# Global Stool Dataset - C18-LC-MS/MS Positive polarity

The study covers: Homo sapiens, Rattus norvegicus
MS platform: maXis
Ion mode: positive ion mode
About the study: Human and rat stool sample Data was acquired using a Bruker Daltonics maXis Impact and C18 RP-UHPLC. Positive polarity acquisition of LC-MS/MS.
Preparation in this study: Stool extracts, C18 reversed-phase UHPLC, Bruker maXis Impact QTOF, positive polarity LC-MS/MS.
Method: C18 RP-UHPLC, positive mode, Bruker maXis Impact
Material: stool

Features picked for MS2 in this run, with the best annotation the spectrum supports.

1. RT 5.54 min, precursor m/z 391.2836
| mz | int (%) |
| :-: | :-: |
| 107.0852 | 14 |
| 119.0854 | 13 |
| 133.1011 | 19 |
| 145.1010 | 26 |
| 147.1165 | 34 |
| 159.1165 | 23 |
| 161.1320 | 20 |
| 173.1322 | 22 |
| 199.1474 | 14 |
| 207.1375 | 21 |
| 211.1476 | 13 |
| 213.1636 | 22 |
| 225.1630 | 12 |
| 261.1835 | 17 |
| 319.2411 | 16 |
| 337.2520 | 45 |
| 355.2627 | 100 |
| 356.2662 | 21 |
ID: Putatively cholic acid (C24H40O5, [M+H-H2O]+): OC(=O)CCC(C)C1CCC2C3C(O)CC4CC(O)CCC4(C)C3CC(O)C12C The isomer 3a,4b,7a-trihydroxy-5b-cholanoic acid (CC(CCC(=O)O)C1CCC2C3C(O)CC4C(O)C(O)CCC4(C)C3CCC12C) fits about as well. Compound class: Lipids and lipid-like molecules > Steroids and steroid derivatives.
Assigned peaks: m/z 355.2627 C24H35O2+; m/z 337.2520 C24H33O+; m/z 319.2411 C24H31+; m/z 261.1835 C17H25O2+; m/z 213.1636 C16H21+; m/z 211.1476 C16H19+; m/z 207.1375 C13H19O2+; m/z 199.1474 C15H19+; m/z 173.1322 C13H17+; m/z 161.1320 C12H17+; m/z 159.1165 C12H15+; m/z 147.1165 C11H15+; m/z 145.1010 C11H13+; m/z 133.1011 C10H13+; m/z 119.0854 C9H11+; m/z 107.0852 C8H11+

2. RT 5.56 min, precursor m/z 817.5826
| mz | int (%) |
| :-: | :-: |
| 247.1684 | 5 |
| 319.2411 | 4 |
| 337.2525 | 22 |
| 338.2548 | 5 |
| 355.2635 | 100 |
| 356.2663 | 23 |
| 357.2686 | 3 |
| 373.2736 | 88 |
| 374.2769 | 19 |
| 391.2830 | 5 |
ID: The ion is C48H81O10+. Class: Steroids and steroid derivatives. Estimated probability 1.00.
Assigned peaks: m/z 391.2830 C24H39O4+; m/z 373.2736 C24H37O3+; m/z 355.2635 C24H35O2+; m/z 337.2525 C24H33O+; m/z 247.1684 C16H23O2+
Ranked candidates for C24H40O5 [2M+H]+: cholic acid, CC(CCC(=O)O)C1CCC2C3C(O)CC4CC(O)CCC4(C)C3CC(O)C12C: 30%; none of these: 70%

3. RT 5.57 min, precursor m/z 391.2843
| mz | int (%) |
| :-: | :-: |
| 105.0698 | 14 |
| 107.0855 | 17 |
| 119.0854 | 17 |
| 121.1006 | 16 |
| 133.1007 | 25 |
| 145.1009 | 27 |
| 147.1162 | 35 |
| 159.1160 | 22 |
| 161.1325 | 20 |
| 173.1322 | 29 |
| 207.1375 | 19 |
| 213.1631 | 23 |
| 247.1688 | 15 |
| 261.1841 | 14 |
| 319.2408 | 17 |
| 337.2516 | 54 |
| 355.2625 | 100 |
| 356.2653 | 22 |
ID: [M+H-H2O]+, C24H40O5, CC(CCC(=O)O)C1CCC2C3C(O)CC4CC(O)CCC4(C)C3CC(O)C12C, cholic acid [level 2]. Belongs to Lipids and lipid-like molecules > Steroids and steroid derivatives.
Assigned peaks: m/z 355.2625 C24H35O2+; m/z 337.2516 C24H33O+; m/z 319.2408 C24H31+; m/z 261.1841 C17H25O2+; m/z 247.1688 C16H23O2+; m/z 213.1631 C16H21+; m/z 207.1375 C13H19O2+; m/z 173.1322 C13H17+; m/z 161.1325 C12H17+; m/z 159.1160 C12H15+; m/z 147.1162 C11H15+; m/z 145.1009 C11H13+; m/z 133.1007 C10H13+; m/z 121.1006 C9H13+; m/z 119.0854 C9H11+; m/z 107.0855 C8H11+; m/z 105.0698 C8H9+

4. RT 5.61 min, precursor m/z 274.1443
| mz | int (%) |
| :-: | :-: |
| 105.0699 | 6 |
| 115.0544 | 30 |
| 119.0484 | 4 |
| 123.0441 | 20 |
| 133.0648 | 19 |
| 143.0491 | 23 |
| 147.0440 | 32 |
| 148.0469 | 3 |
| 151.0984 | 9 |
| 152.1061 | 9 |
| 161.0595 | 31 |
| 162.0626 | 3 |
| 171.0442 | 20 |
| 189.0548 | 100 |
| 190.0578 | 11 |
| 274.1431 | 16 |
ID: The ion is C16H20NO3+. Estimated probability 1.00.
Assigned peaks: m/z 274.1431 C16H20NO3+ (precursor); m/z 189.0548 C11H9O3+; m/z 171.0442 C11H7O2+; m/z 161.0595 C10H9O2+; m/z 152.1061 C9H14NO+; m/z 147.0440 C9H7O2+; m/z 143.0491 C10H7O+; m/z 133.0648 C9H9O+; m/z 123.0441 C7H7O2+; m/z 115.0544 C9H7+; m/z 105.0699 C8H9+

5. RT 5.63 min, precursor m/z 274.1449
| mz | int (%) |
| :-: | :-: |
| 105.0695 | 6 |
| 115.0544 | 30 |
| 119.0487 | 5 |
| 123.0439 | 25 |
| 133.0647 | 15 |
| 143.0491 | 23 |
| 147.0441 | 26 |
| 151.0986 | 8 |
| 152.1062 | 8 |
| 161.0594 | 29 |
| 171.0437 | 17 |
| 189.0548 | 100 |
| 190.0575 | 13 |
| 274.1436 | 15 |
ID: The ion is C16H20NO3+. Estimated probability 1.00.
Assigned peaks: m/z 274.1436 C16H20NO3+ (precursor); m/z 189.0548 C11H9O3+; m/z 171.0437 C11H7O2+; m/z 161.0594 C10H9O2+; m/z 152.1062 C9H14NO+; m/z 147.0441 C9H7O2+; m/z 143.0491 C10H7O+; m/z 133.0647 C9H9O+; m/z 123.0439 C7H7O2+; m/z 119.0487 C8H7O+; m/z 115.0544 C9H7+; m/z 105.0695 C8H9+

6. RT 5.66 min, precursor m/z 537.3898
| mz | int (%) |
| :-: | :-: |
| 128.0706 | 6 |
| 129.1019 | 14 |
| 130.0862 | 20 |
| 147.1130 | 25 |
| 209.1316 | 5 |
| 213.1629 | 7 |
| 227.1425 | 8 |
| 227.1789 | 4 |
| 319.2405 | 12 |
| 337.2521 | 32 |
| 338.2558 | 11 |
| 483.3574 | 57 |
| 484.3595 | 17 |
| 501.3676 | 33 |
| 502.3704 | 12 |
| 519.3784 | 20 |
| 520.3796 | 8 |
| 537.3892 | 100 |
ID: C30H53N2O6+; most likely C30H52N2O6 as [M+H]+. No structure assigned. Class: Steroids and steroid derivatives. Estimated probability 0.99.
Assigned peaks: m/z 537.3892 C30H53N2O6+ (precursor); m/z 519.3784 C30H51N2O5+; m/z 501.3676 C30H49N2O4+; m/z 483.3574 C30H47N2O3+; m/z 227.1789 C17H23+; m/z 227.1425 C16H19O+; m/z 213.1629 C16H21+; m/z 209.1316 C16H17+; m/z 147.1130 C6H15N2O2+; m/z 130.0862 C6H12NO2+; m/z 129.1019 C6H13N2O+; m/z 128.0706 C6H10NO2+
Ranked candidates for C30H52N2O6 [M+H]+: Lys-CA, CC(CCC(=O)NC(CCCCN)C(=O)O)C1CCC2C3C(O)CC4CC(O)CCC4(C)C3CC(O)C12C: 30%; CC(CCC(=O)NC(CCCCN)C(=O)O)C1CCC2C3CC(O)C4CC(O)CCC4(C)C3CC(O)C12C (in silico): 5%; none of these: 65%

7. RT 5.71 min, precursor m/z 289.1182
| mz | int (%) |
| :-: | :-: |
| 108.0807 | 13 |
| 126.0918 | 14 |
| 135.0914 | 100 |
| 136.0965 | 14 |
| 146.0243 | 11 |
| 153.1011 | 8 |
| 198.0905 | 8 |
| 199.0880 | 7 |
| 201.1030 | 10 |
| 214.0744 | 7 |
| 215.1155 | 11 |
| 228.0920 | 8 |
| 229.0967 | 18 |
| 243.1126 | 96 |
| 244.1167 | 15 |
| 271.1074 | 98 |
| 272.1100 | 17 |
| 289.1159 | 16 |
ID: The ion is C15H17N2O4+. Estimated probability 1.00.
Assigned peaks: m/z 289.1159 C15H17N2O4+ (precursor); m/z 271.1074 C15H15N2O3+; m/z 243.1126 C14H15N2O2+; m/z 229.0967 C13H13N2O2+; m/z 215.1155 C13H15N2O+; m/z 201.1030 C12H13N2O+; m/z 198.0905 C13H12NO+; m/z 153.1011 C8H13N2O+; m/z 135.0914 C8H11N2+; m/z 126.0918 C7H12NO+; m/z 108.0807 C7H10N+

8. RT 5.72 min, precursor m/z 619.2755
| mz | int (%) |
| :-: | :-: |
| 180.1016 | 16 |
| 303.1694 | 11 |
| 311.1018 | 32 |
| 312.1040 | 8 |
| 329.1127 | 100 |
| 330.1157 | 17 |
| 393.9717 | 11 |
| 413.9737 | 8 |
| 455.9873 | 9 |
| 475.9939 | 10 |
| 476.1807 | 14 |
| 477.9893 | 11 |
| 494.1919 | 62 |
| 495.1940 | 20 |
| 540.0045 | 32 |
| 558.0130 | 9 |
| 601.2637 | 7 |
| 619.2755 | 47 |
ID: C33H39N4O8+; most likely C33H38N4O8 as [M+H]+. No structure assigned. Class: Tetrapyrroles and derivatives. Estimated probability 0.91.
Assigned peaks: m/z 619.2755 C33H39N4O8+ (precursor); m/z 601.2637 C33H37N4O7+; m/z 329.1127 C17H17N2O5+; m/z 311.1018 C17H15N2O4+; m/z 303.1694 C17H23N2O3+; m/z 180.1016 C10H14NO2+

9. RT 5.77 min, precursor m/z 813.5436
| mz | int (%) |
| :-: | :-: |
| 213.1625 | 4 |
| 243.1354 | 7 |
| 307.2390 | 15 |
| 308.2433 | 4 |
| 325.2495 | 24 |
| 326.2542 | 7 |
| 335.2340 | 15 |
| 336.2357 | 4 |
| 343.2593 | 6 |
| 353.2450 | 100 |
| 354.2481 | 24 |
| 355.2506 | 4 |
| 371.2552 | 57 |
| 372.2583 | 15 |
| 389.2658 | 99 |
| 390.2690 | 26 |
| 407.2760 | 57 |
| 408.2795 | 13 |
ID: The ion is C48H77O10+. Class: Steroids and steroid derivatives. Estimated probability 1.00.
Assigned peaks: m/z 407.2760 C24H39O5+; m/z 389.2658 C24H37O4+; m/z 371.2552 C24H35O3+; m/z 353.2450 C24H33O2+; m/z 343.2593 C23H35O2+; m/z 335.2340 C24H31O+; m/z 325.2495 C23H33O+; m/z 307.2390 C23H31+; m/z 243.1354 C16H19O2+; m/z 213.1625 C16H21+

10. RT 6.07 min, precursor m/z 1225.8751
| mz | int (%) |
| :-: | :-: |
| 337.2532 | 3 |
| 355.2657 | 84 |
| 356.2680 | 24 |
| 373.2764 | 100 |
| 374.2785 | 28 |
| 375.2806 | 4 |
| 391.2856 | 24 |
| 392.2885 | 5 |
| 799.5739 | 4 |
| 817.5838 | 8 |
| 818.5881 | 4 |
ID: No confident match or formula.

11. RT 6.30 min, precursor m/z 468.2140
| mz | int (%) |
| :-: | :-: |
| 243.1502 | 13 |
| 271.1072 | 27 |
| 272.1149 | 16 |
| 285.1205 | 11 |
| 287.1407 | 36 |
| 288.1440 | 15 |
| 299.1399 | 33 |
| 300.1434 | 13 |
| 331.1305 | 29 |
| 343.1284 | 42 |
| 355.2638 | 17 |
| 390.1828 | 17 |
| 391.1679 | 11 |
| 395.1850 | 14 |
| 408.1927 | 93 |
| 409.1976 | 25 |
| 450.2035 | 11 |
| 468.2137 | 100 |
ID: C25H30N3O6+; most likely C25H29N3O6 as [M+H]+. No structure assigned. Class: Tetrapyrroles and derivatives. Estimated probability 0.95.
Assigned peaks: m/z 468.2137 C25H30N3O6+ (precursor); m/z 450.2035 C25H28N3O5+; m/z 408.1927 C23H26N3O4+; m/z 395.1850 C24H27O5+; m/z 390.1828 C23H24N3O3+; m/z 343.1284 C18H19N2O5+; m/z 271.1072 C15H15N2O3+; m/z 243.1502 C15H19N2O+
Ranked candidates for C25H29N3O6 [M+H]+: CCC1=C(C)C(=Cc2[nH]c(C=C3NC(=O)C(C)=C3CCC(=O)O)c(CCC(=O)O)c2C)NC1=O (in silico): 10%; CCC1=C(C)C(=O)NC1=Cc1[nH]c(C=C2NC(=O)C(C)=C2CCC(=O)O)c(CCC(=O)O)c1C (in silico): 3%; none of these: 87%

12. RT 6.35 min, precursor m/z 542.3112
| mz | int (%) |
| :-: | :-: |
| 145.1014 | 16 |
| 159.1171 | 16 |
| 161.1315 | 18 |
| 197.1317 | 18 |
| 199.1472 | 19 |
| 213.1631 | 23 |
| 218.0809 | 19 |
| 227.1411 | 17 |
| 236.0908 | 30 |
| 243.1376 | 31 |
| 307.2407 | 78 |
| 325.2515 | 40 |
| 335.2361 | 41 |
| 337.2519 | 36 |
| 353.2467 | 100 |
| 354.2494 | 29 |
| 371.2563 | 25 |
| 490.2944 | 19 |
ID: Formula only (level 4): C28H47NO7S, [M+H]+.
Assigned peaks: m/z 371.2563 C24H35O3+; m/z 353.2467 C21H37O2S+; m/z 337.2519 C21H37OS+; m/z 325.2515 C23H33O+; m/z 243.1376 C16H19O2+; m/z 236.0908 C12H14NO4+; m/z 227.1411 C16H19O+; m/z 218.0809 C12H12NO3+; m/z 213.1631 C16H21+; m/z 199.1472 C15H19+; m/z 197.1317 C15H17+; m/z 161.1315 C12H17+; m/z 159.1171 C12H15+; m/z 145.1014 C11H13+

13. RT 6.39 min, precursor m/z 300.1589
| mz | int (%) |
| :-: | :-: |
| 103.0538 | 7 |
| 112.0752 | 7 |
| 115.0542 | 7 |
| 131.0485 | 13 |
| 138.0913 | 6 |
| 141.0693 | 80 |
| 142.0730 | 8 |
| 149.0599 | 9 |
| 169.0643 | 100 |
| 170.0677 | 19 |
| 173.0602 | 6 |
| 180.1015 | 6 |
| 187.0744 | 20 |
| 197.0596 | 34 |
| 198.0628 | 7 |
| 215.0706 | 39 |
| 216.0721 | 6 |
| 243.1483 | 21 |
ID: The ion is C18H22NO3+. Estimated probability 1.00.
Assigned peaks: m/z 215.0706 C13H11O3+; m/z 197.0596 C13H9O2+; m/z 187.0744 C12H11O2+; m/z 180.1015 C10H14NO2+; m/z 173.0602 C11H9O2+; m/z 169.0643 C12H9O+; m/z 149.0599 C9H9O2+; m/z 141.0693 C11H9+; m/z 138.0913 C8H12NO+; m/z 131.0485 C9H7O+; m/z 115.0542 C9H7+; m/z 112.0752 C6H10NO+; m/z 103.0538 C8H7+

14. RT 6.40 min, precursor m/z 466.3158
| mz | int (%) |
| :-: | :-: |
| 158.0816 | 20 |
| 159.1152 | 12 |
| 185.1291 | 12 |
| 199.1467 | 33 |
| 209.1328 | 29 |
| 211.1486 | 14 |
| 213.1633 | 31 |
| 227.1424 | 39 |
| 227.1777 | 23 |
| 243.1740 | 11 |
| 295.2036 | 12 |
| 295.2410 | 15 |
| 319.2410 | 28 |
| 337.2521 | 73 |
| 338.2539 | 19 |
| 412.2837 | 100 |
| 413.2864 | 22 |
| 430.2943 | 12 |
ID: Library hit: glycocholic acid; C26H43NO6; [M+H]+; CC(CCC(=O)NCC(=O)O)C1CCC2C3C(O)CC4CC(O)CCC4(C)C3CC(O)C12C.
Assigned peaks: m/z 412.2837 C26H38NO3+; m/z 337.2521 C24H33O+; m/z 319.2410 C24H31+; m/z 243.1740 C17H23O+; m/z 227.1777 C17H23+; m/z 227.1424 C16H19O+; m/z 213.1633 C16H21+; m/z 211.1486 C16H19+; m/z 209.1328 C16H17+; m/z 199.1467 C15H19+; m/z 159.1152 C12H15+; m/z 158.0816 C7H12NO3+ (*C(C)CCC(=O)NCC(=O)O)

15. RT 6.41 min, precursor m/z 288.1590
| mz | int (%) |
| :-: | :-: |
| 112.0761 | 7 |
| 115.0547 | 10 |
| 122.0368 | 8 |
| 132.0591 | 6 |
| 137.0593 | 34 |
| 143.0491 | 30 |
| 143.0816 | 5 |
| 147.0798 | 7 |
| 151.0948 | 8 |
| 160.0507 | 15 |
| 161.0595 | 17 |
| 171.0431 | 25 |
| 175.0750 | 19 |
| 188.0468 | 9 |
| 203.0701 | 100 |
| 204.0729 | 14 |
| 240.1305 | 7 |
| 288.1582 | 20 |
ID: The ion is C17H22NO3+. Class: Phenols. Estimated probability 1.00.
Assigned peaks: m/z 288.1582 C17H22NO3+ (precursor); m/z 203.0701 C12H11O3+; m/z 175.0750 C11H11O2+; m/z 171.0431 C11H7O2+; m/z 161.0595 C10H9O2+; m/z 147.0798 C10H11O+; m/z 143.0491 C10H7O+; m/z 137.0593 C8H9O2+; m/z 115.0547 C9H7+; m/z 112.0761 C6H10NO+

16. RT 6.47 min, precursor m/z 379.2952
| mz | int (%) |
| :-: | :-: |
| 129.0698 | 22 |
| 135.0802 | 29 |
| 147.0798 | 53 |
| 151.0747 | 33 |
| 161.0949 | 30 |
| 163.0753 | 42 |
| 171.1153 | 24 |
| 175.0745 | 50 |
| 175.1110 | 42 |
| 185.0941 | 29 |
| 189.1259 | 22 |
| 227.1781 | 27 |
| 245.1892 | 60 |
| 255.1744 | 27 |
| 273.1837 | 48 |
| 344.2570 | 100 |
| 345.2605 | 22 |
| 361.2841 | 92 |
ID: Ion formula probably C22H39N2O3+. Estimated probability 0.54.
Assigned peaks: m/z 361.2841 C22H37N2O2+; m/z 344.2570 C22H34NO2+; m/z 245.1892 C17H25O+; m/z 189.1259 C13H17O+; m/z 185.0941 C13H13O+; m/z 175.1110 C12H15O+; m/z 175.0745 C11H11O2+; m/z 171.1153 C13H15+; m/z 163.0753 C10H11O2+; m/z 161.0949 C11H13O+; m/z 151.0747 C9H11O2+; m/z 147.0798 C10H11O+; m/z 135.0802 C9H11O+; m/z 129.0698 C10H9+

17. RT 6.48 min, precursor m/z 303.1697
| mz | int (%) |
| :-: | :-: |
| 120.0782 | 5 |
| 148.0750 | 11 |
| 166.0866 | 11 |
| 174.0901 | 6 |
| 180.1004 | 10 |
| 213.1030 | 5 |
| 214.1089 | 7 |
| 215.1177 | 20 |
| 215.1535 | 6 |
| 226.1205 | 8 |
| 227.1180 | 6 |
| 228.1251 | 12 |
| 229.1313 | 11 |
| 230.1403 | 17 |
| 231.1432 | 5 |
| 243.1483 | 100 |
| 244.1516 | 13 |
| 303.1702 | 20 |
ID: The ion is C17H23N2O3+. Class: Tetrapyrroles and derivatives. Estimated probability 1.00.
Assigned peaks: m/z 303.1702 C17H23N2O3+ (precursor); m/z 243.1483 C15H19N2O+; m/z 229.1313 C14H17N2O+; m/z 227.1180 C14H15N2O+; m/z 226.1205 C15H16NO+; m/z 215.1535 C14H19N2+; m/z 215.1177 C13H15N2O+; m/z 213.1030 C13H13N2O+; m/z 180.1004 C10H14NO2+; m/z 174.0901 C11H12NO+; m/z 166.0866 C9H12NO2+; m/z 148.0750 C9H10NO+

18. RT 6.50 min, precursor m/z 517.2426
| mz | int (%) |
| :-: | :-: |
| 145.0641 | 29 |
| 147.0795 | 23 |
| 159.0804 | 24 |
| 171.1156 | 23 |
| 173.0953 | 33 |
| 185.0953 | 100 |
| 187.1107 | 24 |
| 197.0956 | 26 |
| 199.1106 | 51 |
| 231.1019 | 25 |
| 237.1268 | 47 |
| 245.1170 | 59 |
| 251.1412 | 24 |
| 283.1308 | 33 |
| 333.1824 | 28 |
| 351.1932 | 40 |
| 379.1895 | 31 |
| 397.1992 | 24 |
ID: C28H37O9+; most likely C28H36O9 as [M+H]+. No structure assigned. Estimated probability 0.94.
Assigned peaks: m/z 397.1992 C24H29O5+; m/z 379.1895 C24H27O4+; m/z 351.1932 C23H27O3+; m/z 333.1824 C23H25O2+; m/z 283.1308 C18H19O3+; m/z 251.1412 C18H19O+; m/z 245.1170 C15H17O3+; m/z 237.1268 C17H17O+; m/z 231.1019 C14H15O3+; m/z 199.1106 C14H15O+; m/z 197.0956 C14H13O+; m/z 187.1107 C13H15O+; m/z 185.0953 C13H13O+; m/z 173.0953 C12H13O+; m/z 171.1156 C13H15+; m/z 159.0804 C11H11O+; m/z 147.0795 C10H11O+; m/z 145.0641 C10H9O+

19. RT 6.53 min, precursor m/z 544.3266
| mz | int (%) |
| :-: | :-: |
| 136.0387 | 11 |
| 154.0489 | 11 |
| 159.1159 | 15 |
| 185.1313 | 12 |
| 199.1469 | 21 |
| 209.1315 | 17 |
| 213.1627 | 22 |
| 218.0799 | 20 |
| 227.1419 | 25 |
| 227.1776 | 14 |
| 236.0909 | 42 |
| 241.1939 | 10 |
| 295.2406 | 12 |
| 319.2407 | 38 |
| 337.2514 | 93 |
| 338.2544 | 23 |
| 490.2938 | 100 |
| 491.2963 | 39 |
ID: The ion is C31H46NO7+. Class: Steroids and steroid derivatives. Estimated probability 0.99.
Assigned peaks: m/z 490.2938 C31H40NO4+; m/z 337.2514 C24H33O+; m/z 319.2407 C24H31+; m/z 295.2406 C22H31+; m/z 241.1939 C18H25+; m/z 236.0909 C12H14NO4+; m/z 227.1776 C17H23+; m/z 227.1419 C16H19O+; m/z 218.0799 C12H12NO3+; m/z 213.1627 C16H21+; m/z 209.1315 C16H17+; m/z 199.1469 C15H19+; m/z 185.1313 C14H17+; m/z 159.1159 C12H15+; m/z 154.0489 C7H8NO3+; m/z 136.0387 C7H6NO2+

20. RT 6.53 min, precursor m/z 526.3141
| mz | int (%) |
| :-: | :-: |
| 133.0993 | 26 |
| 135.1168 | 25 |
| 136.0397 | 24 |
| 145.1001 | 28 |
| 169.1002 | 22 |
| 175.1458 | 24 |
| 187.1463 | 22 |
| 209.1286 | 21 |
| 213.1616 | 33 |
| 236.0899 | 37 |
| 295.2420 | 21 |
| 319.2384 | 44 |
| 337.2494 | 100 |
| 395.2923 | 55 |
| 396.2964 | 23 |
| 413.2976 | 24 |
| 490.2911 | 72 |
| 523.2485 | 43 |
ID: The ion is C31H44NO6+. Another ion of the same compound would help confirm this. Estimated probability 0.93.
Assigned peaks: m/z 490.2911 C31H40NO4+; m/z 395.2923 C27H39O2+; m/z 337.2494 C24H33O+; m/z 319.2384 C24H31+; m/z 295.2420 C22H31+; m/z 236.0899 C12H14NO4+; m/z 213.1616 C16H21+; m/z 187.1463 C14H19+; m/z 169.1002 C13H13+; m/z 145.1001 C11H13+; m/z 136.0397 C7H6NO2+; m/z 135.1168 C10H15+
